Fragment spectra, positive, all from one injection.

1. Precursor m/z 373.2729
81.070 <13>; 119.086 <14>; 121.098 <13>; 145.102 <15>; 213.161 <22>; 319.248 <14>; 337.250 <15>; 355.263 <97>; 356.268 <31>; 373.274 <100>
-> Ion formula C24H37O3+; adduct and structure open. RT 386 s.
Annotated peaks: 373.274 precursor; 355.263 C24H35O2+ loss of H2O; 337.250 C24H33O+ loss of 2 H2O; 213.161 C16H21+; 119.086 C9H11+; 81.070 C6H9+

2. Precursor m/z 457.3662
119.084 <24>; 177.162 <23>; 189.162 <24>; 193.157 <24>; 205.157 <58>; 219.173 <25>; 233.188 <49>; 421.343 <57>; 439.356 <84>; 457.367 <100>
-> Likely formula C30H48O3 ([M+H]+, ion C30H49O3+). RT 389 s.
Annotated peaks: 457.367 precursor; 439.356 C30H47O2+ loss of H2O; 421.343 C30H45O+ loss of 2 H2O; 233.188 C16H25O+; 219.173 C15H23O+; 205.157 C14H21O+; 193.157 C13H21O+; 189.162 C14H21+; 177.162 C13H21+; 119.084 C9H11+

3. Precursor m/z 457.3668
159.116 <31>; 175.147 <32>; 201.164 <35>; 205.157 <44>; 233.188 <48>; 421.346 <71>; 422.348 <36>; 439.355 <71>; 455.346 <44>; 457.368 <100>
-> Ion formula C30H49O3+; adduct and structure open. RT 390 s.
Annotated peaks: 457.368 precursor; 439.355 C30H47O2+ loss of H2O; 421.346 C30H45O+ loss of 2 H2O; 233.188 C16H25O+; 205.157 C14H21O+; 175.147 C13H19+; 159.116 C12H15+

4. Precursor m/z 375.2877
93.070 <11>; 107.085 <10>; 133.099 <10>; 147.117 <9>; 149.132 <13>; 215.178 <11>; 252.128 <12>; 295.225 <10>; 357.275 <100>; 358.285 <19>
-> Ion formula C24H39O3+; adduct and structure open. RT 400 s.
Annotated peaks: 358.285 C24H38O2+•; 357.275 C24H37O2+ loss of H2O; 295.225 C18H31O3+ loss of C6H8; 215.178 C16H23+; 149.132 C11H17+; 147.117 C11H15+; 107.085 C8H11+; 93.070 C7H9+

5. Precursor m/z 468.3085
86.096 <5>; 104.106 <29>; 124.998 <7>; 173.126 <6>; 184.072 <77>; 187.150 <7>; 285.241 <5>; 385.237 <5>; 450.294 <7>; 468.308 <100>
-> LPC 14:0, C22H46NO7P, [M+H]+; lysophosphatidylcholine by its class-specific fragments. The spectrum gives chain length, not branching or attachment site. RT 401 s.
Annotated peaks: 468.308 precursor; 450.294 C22H45NO6P+ loss of H2O; 285.241 C17H33O3+; 184.072 C5H15NO4P+; 124.998 C2H6O4P+; 104.106 C5H14NO+; 86.096 C5H12N+

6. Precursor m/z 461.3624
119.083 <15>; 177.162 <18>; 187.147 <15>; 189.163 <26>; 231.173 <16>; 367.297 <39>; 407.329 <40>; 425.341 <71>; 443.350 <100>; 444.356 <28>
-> Ion formula C29H49O4+; adduct and structure open. RT 403 s.
Annotated peaks: 444.356 C29H48O3+•; 443.350 C29H47O3+ loss of H2O; 425.341 C29H45O2+ loss of 2 H2O; 407.329 C29H43O+ loss of 3 H2O; 367.297 C26H39O+ loss of C3H10O3; 231.173 C16H23O+; 189.163 C14H21+; 187.147 C14H19+; 177.162 C13H21+

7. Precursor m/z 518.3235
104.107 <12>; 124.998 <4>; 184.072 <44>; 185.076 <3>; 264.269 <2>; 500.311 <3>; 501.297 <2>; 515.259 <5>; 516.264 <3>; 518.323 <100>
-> Level 3: LPC 18:3 | C26H48NO7P | [M+H]+. RT 410 s.
Annotated peaks: 518.323 precursor; 501.297 C26H46O7P+ loss of NH3; 500.311 C26H47NO6P+ loss of H2O; 264.269 C18H34N+; 184.072 C5H15NO4P+; 124.998 C2H6O4P+; 104.107 C5H14NO+

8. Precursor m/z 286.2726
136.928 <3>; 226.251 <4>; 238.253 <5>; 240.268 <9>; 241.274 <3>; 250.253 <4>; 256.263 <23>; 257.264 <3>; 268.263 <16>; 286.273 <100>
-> Likely formula C17H35NO2 ([M+H]+, ion C17H36NO2+). RT 415 s.
Annotated peaks: 286.273 precursor; 268.263 C17H34NO+ loss of H2O; 256.263 C16H34NO+ loss of CH2O; 250.253 C17H32N+ loss of 2 H2O; 240.268 C16H34N+ loss of CH2O2; 238.253 C16H32N+ loss of CH4O2; 226.251 C15H32N+ loss of C2H4O2
Chance of each structure for C17H35NO2 [M+H]+: 3-dehydro-15-methylhexadecasphinganine, CC(C)CCCCCCCCCCCC(=O)C(N)CO, p=0.15; something else, p=0.85

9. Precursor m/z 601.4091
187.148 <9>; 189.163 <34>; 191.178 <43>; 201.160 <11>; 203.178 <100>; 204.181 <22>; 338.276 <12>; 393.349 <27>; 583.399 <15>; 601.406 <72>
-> Ion formula C36H57O7+; adduct and structure open. RT 429 s.
Annotated peaks: 601.406 precursor; 583.399 C36H55O6+ loss of H2O; 393.349 C29H45+; 203.178 C15H23+; 191.178 C14H23+; 189.163 C14H21+; 187.148 C14H19+
Chance of each structure: CC1(C)CCC2(C(=O)OC3OC(CO)C(O)C(O)C3O)CCC3(C)C(=CCC4C5(C)CCC(O)C(C)(C)C5CCC43C)C2C1 as [M+H-H2O]+, p=0.26; Vitalboside A, CC1(C)CCC2(C(=O)O)CCC3(C)C(=CCC4C5(C)CCC(OC6OC(CO)C(O)C(O)C6O)C(C)(C)C5CCC43C)C2C1 as [M+H-H2O]+, p=0.03; CC1(C)CCC2(C(=O)O)C(O)CC3(C)C(=CCC4C5(C)CCC(OC(=O)CC(C)(C)C(=O)O)C(C)(C)C5CCC43C)C2C1 as [M+H]+, p=0.03; something else, p=0.68

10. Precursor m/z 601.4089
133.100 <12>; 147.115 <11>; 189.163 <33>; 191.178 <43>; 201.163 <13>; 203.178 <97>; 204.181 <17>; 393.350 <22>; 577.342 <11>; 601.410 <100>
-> Level 3: related to the [M+H-H2O]+ ion of Oleanolic acid, CC1(C)CCC2(C(=O)O)CCC3(C)C(=CCC4C5(C)CCC(O)C(C)(C)C5CCC43C)C2C1, with +C6H10O5 (+162.0528 Da). That gives C36H57O7+. Treat the relationship as a lead only. RT 435 s.
Annotated peaks: 601.410 precursor; 393.350 C29H45+; 203.178 C15H23+; 201.163 C15H21+; 191.178 C14H23+; 189.163 C14H21+; 147.115 C11H15+; 133.100 C10H13+

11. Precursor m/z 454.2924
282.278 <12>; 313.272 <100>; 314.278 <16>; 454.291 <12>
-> Fragments are those of a lysophosphatidylethanolamine. Mass fits LPE 16:0, C21H44NO7P, as [M+H]+. The spectrum gives chain length, not branching or attachment site. RT 441 s.
Annotated peaks: 454.291 precursor; 313.272 C19H37O3+; 282.278 C18H36NO+

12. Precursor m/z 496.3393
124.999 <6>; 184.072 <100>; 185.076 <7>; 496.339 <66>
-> Ion formula C24H51NO7P+; adduct and structure open. RT 442 s.
Annotated peaks: 496.339 precursor; 184.072 C5H15NO4P+; 124.999 C2H6O4P+

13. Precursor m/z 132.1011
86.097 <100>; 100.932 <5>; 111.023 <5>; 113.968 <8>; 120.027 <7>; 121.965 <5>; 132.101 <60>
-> Likely formula C6H13NO2 ([M+H]+, ion C6H14NO2+). Likely class: Carboxylic acids and derivatives. RT 443 s.
Annotated peaks: 132.101 precursor; 86.097 C5H12N+ loss of CH2O2
Chance of each structure for C6H13NO2 [M+H]+: Leucine, CC(C)CC(N)C(=O)O, p=0.30; Isoleucine, CCC(C)C(N)C(=O)O, p=0.07; something else, p=0.63

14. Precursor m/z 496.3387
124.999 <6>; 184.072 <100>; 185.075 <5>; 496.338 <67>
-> Ion formula C24H51NO7P+; adduct and structure open. Likely class: Glycerophospholipids. RT 444 s.
Annotated peaks: 496.338 precursor; 184.072 C5H15NO4P+; 124.999 C2H6O4P+

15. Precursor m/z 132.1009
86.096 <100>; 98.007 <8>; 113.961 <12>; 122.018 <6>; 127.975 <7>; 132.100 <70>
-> Likely formula C6H13NO2 ([M+H]+, ion C6H14NO2+). RT 444 s.
Annotated peaks: 132.100 precursor; 86.096 C5H12N+ loss of CH2O2
Chance of each structure for C6H13NO2 [M+H]+: Leucine, CC(C)CC(N)C(=O)O, p=0.30; Isoleucine, CCC(C)C(N)C(=O)O, p=0.06; something else, p=0.64

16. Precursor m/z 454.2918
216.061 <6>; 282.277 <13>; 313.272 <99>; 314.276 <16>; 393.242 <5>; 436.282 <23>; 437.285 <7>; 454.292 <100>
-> [M+H]+ of LPE 16:0, C21H44NO7P (rule-based lipid annotation). RT 445 s.
Annotated peaks: 454.292 precursor; 436.282 C21H43NO6P+ loss of H2O; 313.272 C19H37O3+; 282.277 C18H36NO+; 216.061 C5H15NO6P+

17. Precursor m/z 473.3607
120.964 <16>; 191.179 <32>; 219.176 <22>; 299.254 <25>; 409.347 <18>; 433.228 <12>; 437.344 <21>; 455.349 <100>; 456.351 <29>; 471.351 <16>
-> Ion formula C30H49O4+; adduct and structure open. RT 445 s.
Annotated peaks: 455.349 C30H47O3+ loss of H2O; 299.254 C18H35O3+; 191.179 C14H23+
Chance of each structure for C30H48O4 [M+H]+: Echinocystic acid, CC1(C)CCC2(C(=O)O)C(O)CC3(C)C(=CCC4C5(C)CCC(O)C(C)(C)C5CCC43C)C2C1, p=0.10; Triptotriterpenic acid A, CC1(C(=O)O)CC(O)C2(C)CCC3(C)C(=CCC4C5(C)CCC(O)C(C)(C)C5CCC43C)C2C1, p=0.06; Pomolic acid, CC1CCC2(C(=O)O)CCC3(C)C(=CCC4C5(C)CCC(O)C(C)(C)C5CCC43C)C2C1(C)O, p=0.03; something else, p=0.81

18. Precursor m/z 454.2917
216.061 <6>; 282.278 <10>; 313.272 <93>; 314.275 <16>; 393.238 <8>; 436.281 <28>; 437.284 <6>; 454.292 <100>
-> Lipid: LPE 16:0 (C21H44NO7P, [M+H]+). The spectrum gives chain length, not branching or attachment site. RT 448 s.
Annotated peaks: 454.292 precursor; 436.281 C21H43NO6P+ loss of H2O; 393.238 C19H38O6P+ loss of C2H7NO; 313.272 C19H37O3+; 282.278 C18H36NO+; 216.061 C5H15NO6P+

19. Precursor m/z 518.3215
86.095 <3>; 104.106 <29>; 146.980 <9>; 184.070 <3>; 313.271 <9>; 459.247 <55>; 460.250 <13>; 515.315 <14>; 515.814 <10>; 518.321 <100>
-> Level 3: C24H50NO7P | [M+Na]+ | LPC 16:0 or isomer. RT 452 s.
Annotated peaks: 518.321 precursor; 459.247 C21H41NaO7P+ loss of C3H9N; 313.271 C19H37O3+; 146.980 C2H5NaO4P+; 104.106 C5H14NO+; 86.095 C5H12N+

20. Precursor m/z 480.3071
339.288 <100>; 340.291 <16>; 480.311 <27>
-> lysophosphatidylethanolamine; LPE 18:1; C23H46NO7P; [M+H]+. RT 455 s.
Annotated peaks: 480.311 precursor; 339.288 C21H39O3+

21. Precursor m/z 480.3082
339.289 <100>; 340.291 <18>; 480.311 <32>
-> Fragments are those of a lysophosphatidylethanolamine. Mass fits LPE 18:1, C23H46NO7P, as [M+H]+. RT 456 s.
Annotated peaks: 339.289 C21H39O3+

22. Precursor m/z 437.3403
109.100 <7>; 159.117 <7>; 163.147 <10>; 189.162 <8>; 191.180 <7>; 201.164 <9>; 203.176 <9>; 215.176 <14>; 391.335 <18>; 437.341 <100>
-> Ion formula C30H45O2+; adduct and structure open. RT 457 s.
Annotated peaks: 437.341 precursor; 391.335 C29H43+ loss of CH2O2; 191.180 C14H23+; 189.162 C14H21+; 163.147 C12H19+; 159.117 C12H15+; 109.100 C8H13+

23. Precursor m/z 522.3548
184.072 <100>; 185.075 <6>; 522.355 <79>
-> Ion formula C26H53NO7P+; adduct and structure open. RT 460 s.
Annotated peaks: 522.355 precursor; 184.072 C5H15NO4P+

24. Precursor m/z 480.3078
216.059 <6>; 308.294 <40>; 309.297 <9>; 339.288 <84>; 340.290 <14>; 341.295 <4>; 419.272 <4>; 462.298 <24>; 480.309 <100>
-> Fragments are those of a lysophosphatidylethanolamine. Mass fits LPE 18:1, C23H46NO7P, as [M+H]+. RT 461 s.
Annotated peaks: 480.309 precursor; 462.298 C23H45NO6P+ loss of H2O; 339.288 C21H39O3+; 308.294 C20H38NO+

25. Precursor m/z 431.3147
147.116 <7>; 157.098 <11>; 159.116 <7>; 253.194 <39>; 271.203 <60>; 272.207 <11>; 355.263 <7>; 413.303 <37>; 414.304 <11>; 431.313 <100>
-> Likely formula C27H42O4 ([M+H]+, ion C27H43O4+). RT 462 s.
Annotated peaks: 431.313 precursor; 413.303 C27H41O3+ loss of H2O; 355.263 C24H35O2+ loss of C3H8O2; 271.203 C19H27O+; 253.194 C19H25+; 159.116 C12H15+; 147.116 C11H15+

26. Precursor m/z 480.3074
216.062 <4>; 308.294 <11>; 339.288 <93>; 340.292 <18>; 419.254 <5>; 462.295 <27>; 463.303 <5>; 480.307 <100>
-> LPE 18:1, C23H46NO7P, [M+H]+; lysophosphatidylethanolamine by its class-specific fragments. The chain is known only by its carbons and double bonds. RT 463 s.
Annotated peaks: 480.307 precursor; 462.295 C23H45NO6P+ loss of H2O; 419.254 C21H40O6P+ loss of C2H7NO; 339.288 C21H39O3+; 308.294 C20H38NO+

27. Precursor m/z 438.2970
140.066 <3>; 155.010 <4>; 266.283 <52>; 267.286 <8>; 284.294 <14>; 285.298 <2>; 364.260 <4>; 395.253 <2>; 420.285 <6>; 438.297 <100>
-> Tentative: LPE O-16:1 (C21H44NO6P, [M+H]+). RT 464 s.
Annotated peaks: 438.297 precursor; 420.285 C21H43NO5P+ loss of H2O; 364.260 C18H39NO4P+ loss of C3H6O2; 284.294 C18H38NO+; 266.283 C18H36N+; 155.010 C3H8O5P+

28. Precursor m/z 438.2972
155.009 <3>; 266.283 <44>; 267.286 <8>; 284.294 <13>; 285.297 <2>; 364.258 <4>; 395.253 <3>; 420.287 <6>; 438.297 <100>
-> C21H44NO6P, [M+H]+: LPE O-16:1 or an isomer (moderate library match). RT 464 s.
Annotated peaks: 438.297 precursor; 420.287 C21H43NO5P+ loss of H2O; 364.258 C18H39NO4P+ loss of C3H6O2; 284.294 C18H38NO+; 266.283 C18H36N+; 155.009 C3H8O5P+

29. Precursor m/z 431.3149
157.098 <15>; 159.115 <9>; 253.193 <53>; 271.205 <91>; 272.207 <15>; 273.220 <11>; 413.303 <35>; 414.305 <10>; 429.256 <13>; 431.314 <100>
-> Likely formula C27H42O4 ([M+H]+, ion C27H43O4+). RT 465 s.
Annotated peaks: 431.314 precursor; 413.303 C27H41O3+ loss of H2O; 273.220 C19H29O+; 271.205 C19H27O+; 253.193 C19H25+; 159.115 C12H15+

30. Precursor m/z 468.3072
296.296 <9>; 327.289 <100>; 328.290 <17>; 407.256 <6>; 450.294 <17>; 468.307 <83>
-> Lipid: LPE 17:0 (C22H46NO7P, [M+H]+). RT 468 s.
Annotated peaks: 468.307 precursor; 450.294 C22H45NO6P+ loss of H2O; 407.256 C20H40O6P+ loss of C2H7NO; 327.289 C20H39O3+

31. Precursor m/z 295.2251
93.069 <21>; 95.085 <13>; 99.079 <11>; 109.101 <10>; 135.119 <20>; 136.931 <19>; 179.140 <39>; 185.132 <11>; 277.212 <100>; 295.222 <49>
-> Likely formula C18H30O3 ([M+H]+, ion C18H31O3+). RT 470 s.
Annotated peaks: 295.222 precursor; 277.212 C18H29O2+ loss of H2O; 109.101 C8H13+; 99.079 C6H11O+; 95.085 C7H11+; 93.069 C7H9+

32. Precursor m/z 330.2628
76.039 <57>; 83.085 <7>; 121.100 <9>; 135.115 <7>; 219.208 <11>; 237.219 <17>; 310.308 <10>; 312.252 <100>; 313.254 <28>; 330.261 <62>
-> Formula C18H35NO4, ion [M+H]+. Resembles 3-hydroxyhexadecanoyl glycine (CCCCCCCCCCCCCC(O)CC(=O)NCC(=O)O) but not peak for peak; possibly an isomer. The spectrum does not place double bonds or branches. RT 471 s.
Annotated peaks: 330.261 precursor; 312.252 C18H34NO3+ loss of H2O; 237.219 C16H29O+ loss of C2H7NO3; 219.208 C16H27+; 135.115 C10H15+; 121.100 C9H13+; 83.085 C6H11+; 76.039 C2H6NO2+

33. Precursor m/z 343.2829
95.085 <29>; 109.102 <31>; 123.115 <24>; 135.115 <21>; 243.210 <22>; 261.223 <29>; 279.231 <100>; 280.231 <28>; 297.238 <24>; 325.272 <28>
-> Ion formula C20H39O4+; adduct and structure open. RT 472 s.
Annotated peaks: 325.272 C20H37O3+ loss of H2O; 279.231 C18H31O2+ loss of C2H8O2; 243.210 C18H27+; 135.115 C10H15+; 123.115 C9H15+; 109.102 C8H13+; 95.085 C7H11+

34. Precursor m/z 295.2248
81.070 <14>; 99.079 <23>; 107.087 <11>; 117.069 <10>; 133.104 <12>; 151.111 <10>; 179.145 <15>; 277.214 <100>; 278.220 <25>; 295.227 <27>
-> Ion formula C18H31O3+; adduct and structure open. RT 472 s.
Annotated peaks: 295.227 precursor; 277.214 C18H29O2+ loss of H2O; 151.111 C10H15O+; 117.069 C9H9+; 99.079 C6H11O+; 81.070 C6H9+

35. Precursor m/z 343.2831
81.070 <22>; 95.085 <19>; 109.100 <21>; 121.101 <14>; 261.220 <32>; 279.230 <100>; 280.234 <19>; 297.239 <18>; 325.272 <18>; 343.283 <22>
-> Ion formula C20H39O4+; adduct and structure open. RT 473 s.
Annotated peaks: 343.283 precursor; 325.272 C20H37O3+ loss of H2O; 297.239 C18H33O3+ loss of C2H6O; 279.230 C18H31O2+ loss of C2H8O2; 261.220 C18H29O+ loss of C2H10O3; 121.101 C9H13+; 109.100 C8H13+; 95.085 C7H11+; 81.070 C6H9+

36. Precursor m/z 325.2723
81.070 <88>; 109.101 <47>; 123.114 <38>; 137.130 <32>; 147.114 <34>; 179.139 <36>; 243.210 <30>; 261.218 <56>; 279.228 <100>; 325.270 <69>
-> Ion formula C20H37O3+; adduct and structure open. Likely class: Fatty Acyls. Co-elutes with scan 33, which gives this ion as a fragment: possibly formed in the source. RT 473 s.
Annotated peaks: 325.270 precursor; 279.228 C18H31O2+ loss of C2H6O; 261.218 C18H29O+ loss of C2H8O2; 243.210 C18H27+ loss of C2H10O3; 109.101 C8H13+; 81.070 C6H9+

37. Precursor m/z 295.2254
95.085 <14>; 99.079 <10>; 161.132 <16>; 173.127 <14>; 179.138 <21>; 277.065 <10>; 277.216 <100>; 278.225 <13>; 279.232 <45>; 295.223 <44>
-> Ion formula C18H31O3+; adduct and structure open. RT 473 s.
Annotated peaks: 295.223 precursor; 277.216 C18H29O2+ loss of H2O; 161.132 C12H17+; 99.079 C6H11O+; 95.085 C7H11+

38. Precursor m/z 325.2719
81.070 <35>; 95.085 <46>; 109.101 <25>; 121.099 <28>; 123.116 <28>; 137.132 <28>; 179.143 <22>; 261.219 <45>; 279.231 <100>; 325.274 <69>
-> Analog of FA 18:3 ethyl ester; mass difference +18.0106, +H2O. That gives C20H37O3+. Treat the relationship as a lead only. May be an in-source fragment of scan 33. RT 474 s.
Annotated peaks: 325.274 precursor; 279.231 C18H31O2+ loss of C2H6O; 261.219 C18H29O+ loss of C2H8O2; 179.143 C12H19O+; 137.132 C10H17+; 123.116 C9H15+; 121.099 C9H13+; 109.101 C8H13+; 95.085 C7H11+; 81.070 C6H9+

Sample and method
Source: Mus musculus
Mass spectrometer: maXis
Sample: extract: ethanol-water (9:1); material: feces; antibiotics: none; genotype: wild type; time: 6 months; treatment: normal chow diet; strain: C57Bl/6; method: reverse phase C18, ESI positive, maXis Impact HD
Study: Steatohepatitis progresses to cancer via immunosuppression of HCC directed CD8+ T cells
